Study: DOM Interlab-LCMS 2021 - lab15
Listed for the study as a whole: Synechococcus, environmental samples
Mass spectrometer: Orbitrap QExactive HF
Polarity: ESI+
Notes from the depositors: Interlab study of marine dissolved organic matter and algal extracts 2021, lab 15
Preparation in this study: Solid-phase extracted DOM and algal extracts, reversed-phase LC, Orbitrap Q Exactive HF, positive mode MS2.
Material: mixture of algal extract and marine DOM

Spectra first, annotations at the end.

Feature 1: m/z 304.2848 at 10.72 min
56.050 5 C3H6N+
57.071 7 C4H9+
58.066 5 C3H8N+
60.045 1 C2H6NO+
71.086 6 C5H11+
74.061 11 C3H8NO+
85.102 5 C6H13+
86.061 2 C4H8NO+
118.087 3 C5H12NO2+
122.081 36 C4H12NO3+
256.264 3 C16H34NO+
304.285 100 C17H38NO3+ precursor
Feature 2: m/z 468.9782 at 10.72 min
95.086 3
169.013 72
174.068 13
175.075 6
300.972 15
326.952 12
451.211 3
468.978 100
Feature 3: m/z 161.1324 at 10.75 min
67.055 2 C5H7+
69.071 1 C5H9+
79.055 1 C6H7+
81.071 3 C6H9+
91.055 6 C7H7+
93.070 3 C7H9+
95.086 2 C7H11+
105.070 14 C8H9+
119.086 27 C9H11+
133.065 2
133.101 20 C10H13+
143.086 2
161.133 100 C12H17+ precursor
Feature 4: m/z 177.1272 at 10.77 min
67.055 1 C5H7+
69.071 1 C5H9+
79.055 1 C6H7+
81.071 2 C6H9+
83.086 1 C6H11+
91.055 1 C7H7+
93.070 5 C7H9+
95.050 1 C6H7O+
95.086 1 C7H11+
97.065 2 C6H9O+
98.985 4
105.070 2 C8H9+
107.086 3 C8H11+
117.070 2 C9H9+
119.086 1 C9H11+
121.065 2 C8H9O+
121.101 4 C9H13+
131.086 5 C10H11+
133.101 3 C10H13+
135.081 3 C9H11O+
135.117 3 C10H15+
145.065 1
149.060 1
149.096 4 C10H13O+
149.133 3 C11H17+
159.081 2
159.117 12 C12H15+
177.128 100 C12H17O+ precursor
Feature 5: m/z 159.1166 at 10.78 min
81.070 1 C6H9+
91.055 2 C7H7+
95.050 1
105.070 3 C8H9+
117.070 9 C9H9+
119.086 1 C9H11+
129.070 1 C10H9+
131.086 17 C10H11+
144.093 3 C11H12+•
157.101 1
159.117 100 C12H15+ precursor
Feature 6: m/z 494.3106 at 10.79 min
54.922 4
84.045 9 C4H6NO+
105.071 4 C8H9+
111.044 5 C6H7O2+
116.071 28 C5H10NO2+
119.086 4 C9H11+
124.076 3 C7H10NO+
143.071 6 C7H11O3+
156.102 6 C8H14NO2+
175.113 4 C12H15O+
222.004 4
236.164 5 C14H22NO2+
248.165 15 C15H22NO2+
303.330 4
303.347 4
444.274 7 C26H38NO5+
476.301 84 C27H42NO6+
494.312 100 C27H44NO7+ precursor
Feature 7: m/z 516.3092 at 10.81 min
86.097 13 C5H12N+
104.107 56 C5H14NO+
125.000 4 C2H6O4P+
184.073 100 C5H15NO4P+
446.342 4
498.296 7
498.372 4
516.303 21
Feature 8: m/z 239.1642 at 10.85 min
81.071 7 C6H9+
93.070 6 C7H9+
95.050 18 C6H7O+
95.086 6 C7H11+
97.065 8 C6H9O+
105.070 5 C8H9+
107.086 4 C8H11+
119.086 6 C9H11+
133.101 5 C10H13+
145.101 5 C11H13+
161.133 6 C12H17+
163.112 4 C11H15O+
169.101 4 C13H13+
179.143 5 C12H19O+
183.117 6
185.133 5 C14H17+
189.128 5 C13H17O+
193.101 4
195.117 4
197.096 6
197.132 6
207.138 4 C13H19O2+
211.112 10
211.148 6
221.133 5
221.154 53 C14H21O2+
224.120 5
239.164 100 C14H23O3+ precursor
Feature 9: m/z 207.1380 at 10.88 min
81.070 3 C6H9+
91.055 2 C7H7+
95.086 3 C7H11+
105.070 6 C8H9+
107.086 2 C8H11+
109.065 3 C7H9O+
119.086 8 C9H11+
123.081 7 C8H11O+
133.065 3 C9H9O+
133.101 6 C10H13+
137.096 3 C9H13O+
145.101 3 C11H13+
147.081 9 C10H11O+
147.117 10 C11H15+
151.075 4 C9H11O2+
161.096 4 C11H13O+
161.133 14 C12H17+
163.112 3 C11H15O+
165.091 4 C10H13O2+
165.128 2 C11H17O+
171.117 5 C13H15+
175.075 3
179.107 2 C11H15O2+
179.143 10 C12H19O+
189.091 3
189.128 13 C13H17O+
192.094 6
207.138 100 C13H19O2+ precursor
Feature 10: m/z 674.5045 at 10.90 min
57.034 7 C3H5O+
59.050 100 C3H7O+
115.076 8 C6H11O2+
117.091 79 C6H13O2+
158.118 6 C8H16NO2+
175.133 36 C9H19O3+
233.175 16 C12H25O4+
303.345 5
Feature 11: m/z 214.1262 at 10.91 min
57.071 17 C4H9+
71.086 20 C5H11+
102.001 100 C3H4NOS+
158.050 9
214.126 100 C11H20NOS+ precursor
Feature 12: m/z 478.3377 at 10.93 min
60.045 19 C2H6NO+
72.045 3 C3H6NO+
81.071 7 C6H9+
83.086 5 C6H11+
95.086 5 C7H11+
97.029 3 C5H5O2+
97.102 3 C7H13+
102.055 8 C4H8NO2+
109.102 6 C8H13+
141.019 8 C6H5O4+
158.045 5 C6H8NO4+
217.897 5
217.911 6
218.066 3 C8H12NO6+
240.269 4 C16H34N+
254.284 8 C17H36N+
266.284 6 C18H36N+
284.295 60 C18H38NO+
302.306 40 C18H40NO2+
303.342 13
308.295 7 C20H38NO+
326.305 20 C20H40NO2+
344.316 12 C20H42NO3+
367.308 15
412.307 3 C23H42NO5+
442.316 8 C24H44NO6+
460.326 18 C24H46NO7+
478.337 100 C24H48NO8+ precursor
Feature 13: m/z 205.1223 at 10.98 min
81.071 2 C6H9+
93.070 2 C7H9+
105.070 2 C8H9+
107.086 2 C8H11+
117.070 2 C9H9+
119.086 2 C9H11+
121.065 2 C8H9O+
121.101 3 C9H13+
125.060 2 C7H9O2+
131.086 4 C10H11+
135.080 3 C9H11O+
135.117 2 C10H15+
145.065 3 C10H9O+
145.101 14 C11H13+
149.060 2 C9H9O2+
149.096 3 C10H13O+
159.081 3 C11H11O+
159.117 9 C12H15+
163.075 4 C10H11O2+
163.112 5 C11H15O+
169.101 2 C13H13+
173.060 2
177.091 4 C11H13O2+
177.128 8 C12H17O+
187.076 2
187.112 11 C13H15O+
187.148 2
205.123 100 C13H17O2+ precursor
Feature 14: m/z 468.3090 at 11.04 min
86.097 8 C5H12N+
104.107 55 C5H14NO+
184.074 100 C5H15NO4P+
450.298 8 C22H45NO6P+
468.309 24 C22H47NO7P+ precursor
Feature 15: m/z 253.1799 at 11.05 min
81.071 3 C6H9+
93.070 3 C7H9+
95.086 2 C7H11+
123.081 2 C8H11O+
133.101 4 C10H13+
159.117 2 C12H15+
169.101 3 C13H13+
175.148 3 C13H19+
179.107 3 C11H15O2+
183.117 3 C14H15+
193.101 4
197.096 4
197.133 3
207.117 4
209.132 2
211.112 6
211.148 3
211.169 6 C13H23O2+
225.091 4
225.128 7
225.149 3 C13H21O3+
225.164 3
225.185 9 C14H25O2+
235.112 3
235.148 3
238.099 2
238.135 2
253.180 100 C15H25O3+ precursor
Feature 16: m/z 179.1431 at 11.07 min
67.055 1 C5H7+
81.071 4 C6H9+
91.055 2 C7H7+
93.070 3 C7H9+
95.050 5 C6H7O+
95.086 7 C7H11+
97.065 2 C6H9O+
105.070 4 C8H9+
107.086 3 C8H11+
109.065 4 C7H9O+
109.102 3 C8H13+
111.081 2 C7H11O+
119.086 8 C9H11+
121.101 4 C9H13+
123.081 6 C8H11O+
123.117 2 C9H15+
133.065 1
133.101 6 C10H13+
135.117 3 C10H15+
137.060 8
137.096 5 C9H13O+
137.133 1 C10H17+
146.961 1
151.076 2
151.112 3 C10H15O+
161.096 3
161.133 12 C12H17+
179.143 100 C12H19O+ precursor
Feature 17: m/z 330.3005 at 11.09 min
57.071 2 C4H9+
70.066 2 C4H8N+
71.086 2 C5H11+
87.045 33 C4H7O2+
88.076 11 C4H10NO+
148.097 2 C6H14NO3+
244.264 3 C15H34NO+
270.279 24 C17H36NO+
330.300 100 C19H40NO3+ precursor
Feature 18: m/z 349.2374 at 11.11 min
81.071 13 C6H9+
119.086 18 C9H11+
133.101 17 C10H13+
145.101 18 C11H13+
157.101 14 C12H13+
159.117 21 C12H15+
171.117 16 C13H15+
173.096 16 C12H13O+
173.133 28 C13H17+
183.117 18 C14H15+
187.112 14 C13H15O+
197.133 17
201.127 16 C14H17O+
215.180 35 C16H23+
225.127 13
229.195 25 C17H25+
239.180 29 C18H23+
257.190 59 C18H25O+
261.128 15
275.143 16
289.122 20
289.143 20
289.159 27
317.173 13
321.149 15
321.186 16
331.169 14
349.237 100 C21H33O4+ precursor
Feature 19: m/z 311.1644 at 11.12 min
69.071 4 C5H9+
81.070 3 C6H9+
95.086 4 C7H11+
195.117 5 C15H15+
209.096 4 C15H13O+
209.133 7 C16H17+
223.112 8 C16H15O+
223.148 7 C17H19+
227.107 3 C15H15O2+
233.132 3 C18H17+
237.091 3 C16H13O2+
237.127 29 C17H17O+
237.163 5 C18H21+
241.122 3 C16H17O2+
251.107 10 C17H15O2+
251.143 14 C18H19O+
251.179 4
255.138 4 C17H19O2+
265.122 4 C18H17O2+
265.159 6 C19H21O+
269.117 4 C17H17O3+
269.154 5 C18H21O2+
279.138 13 C19H19O2+
283.133 6 C18H19O3+
283.169 7 C19H23O2+
293.117 4
293.154 9 C20H21O2+
311.164 100 C20H23O3+ precursor
Feature 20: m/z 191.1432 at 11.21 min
81.071 2 C6H9+
91.055 1 C7H7+
93.071 3 C7H9+
95.086 2 C7H11+
97.065 1 C6H9O+
105.070 2 C8H9+
107.086 5 C8H11+
109.065 1 C7H9O+
117.070 2 C9H9+
119.086 1 C9H11+
121.065 2 C8H9O+
121.102 4 C9H13+
131.086 8 C10H11+
133.101 2 C10H13+
135.081 3 C9H11O+
135.117 4 C10H15+
145.101 5 C11H13+
147.117 3 C11H15+
149.060 1
149.096 3 C10H13O+
149.133 2 C11H17+
159.081 1
163.076 2
163.112 3
163.148 2 C12H19+
173.096 3
173.133 18 C13H17+
191.143 100 C13H19O+ precursor
Feature 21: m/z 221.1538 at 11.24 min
67.055 2 C5H7+
81.071 4 C6H9+
93.070 5 C7H9+
95.050 3 C6H7O+
95.086 6 C7H11+
97.065 4 C6H9O+
105.070 4 C8H9+
107.086 3 C8H11+
109.065 4 C7H9O+
109.102 3 C8H13+
119.086 6 C9H11+
123.081 30 C8H11O+
133.101 4 C10H13+
135.081 2 C9H11O+
137.096 3 C9H13O+
143.086 2 C11H11+
147.081 3 C10H11O+
147.117 3 C11H15+
159.117 3 C12H15+
161.096 5 C11H13O+
161.133 5 C12H17+
175.112 2 C12H15O+
175.148 5 C13H19+
185.133 5 C14H17+
193.101 3
203.143 8 C14H19O+
206.109 4
221.154 100 C14H21O2+ precursor
Feature 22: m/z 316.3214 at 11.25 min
57.071 4 C4H9+
70.066 1
71.086 4 C5H11+
74.061 1
85.102 3 C6H13+
88.076 7
106.087 17
134.081 2
256.264 3 C16H34NO+
316.321 100 C19H42NO2+ precursor

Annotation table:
1 (304.2848): The ion is C17H38NO3+.
2 (468.9782): No confident match or formula.
3 (161.1324): The ion is C12H17+.
4 (177.1272): The ion is C12H17O+.
5 (159.1166): The ion is C12H15+.
6 (494.3106): The ion is C27H44NO7+. Estimated probability 1.00.
7 (516.3092): Lipid: LPC 18:4 (C26H46NO7P, [M+H]+).
8 (239.1642): The ion is C14H23O3+. Estimated probability 0.99.
9 (207.1380): The ion is C13H19O2+.
10 (674.5045): PPG (11), CC(O)COC(C)COC(C)COC(C)COC(C)COC(C)COC(C)COC(C)COC(C)COC(C)COC(C)CO; C33H68O12, [M+NH4]+. No standard was run. Likely class: Organooxygen compounds.
Possible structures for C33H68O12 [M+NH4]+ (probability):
  91% PPG (11), CC(O)COC(C)COC(C)COC(C)COC(C)COC(C)COC(C)COC(C)COC(C)COC(C)COC(C)CO
  9% something else
11 (214.1262): Octhilinone, CCCCCCCCn1sccc1=O; C11H19NOS, [M+H]+. No standard was run.
Possible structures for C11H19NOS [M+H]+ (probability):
  96% Octhilinone, CCCCCCCCn1sccc1=O
  4% something else
12 (478.3377): The ion is C24H48NO8+.
13 (205.1223): The ion is C13H17O2+. Estimated probability 1.00.
14 (468.3090): Fragments are those of a lysophosphatidylcholine. Mass fits LPC 14:0, C22H46NO7P, as [M+H]+.
15 (253.1799): The ion is C15H25O3+. Estimated probability 0.99.
16 (179.1431): The ion is C12H19O+. Estimated probability 0.99.
17 (330.3005): The ion is C19H40NO3+.
Possible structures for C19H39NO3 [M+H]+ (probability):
  14% CCCCCCCCCCCCCN(CCO)CCOC(C)=O (in silico)
  86% something else
18 (349.2374): The ion is C21H33O4+.
19 (311.1644): The ion is C20H23O3+. Estimated probability 1.00.
20 (191.1432): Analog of b-Caryophyllene oxide (C=C1CCC2OC2(C)CCC2C1CC2(C)C); mass difference -30.0470, -C2H6. That gives C13H18O ([M+H]+). The scaffold is a hypothesis.
21 (221.1538): The ion is C14H21O2+. Estimated probability 1.00.
22 (316.3214): The ion is C19H42NO2+. Estimated probability 1.00.
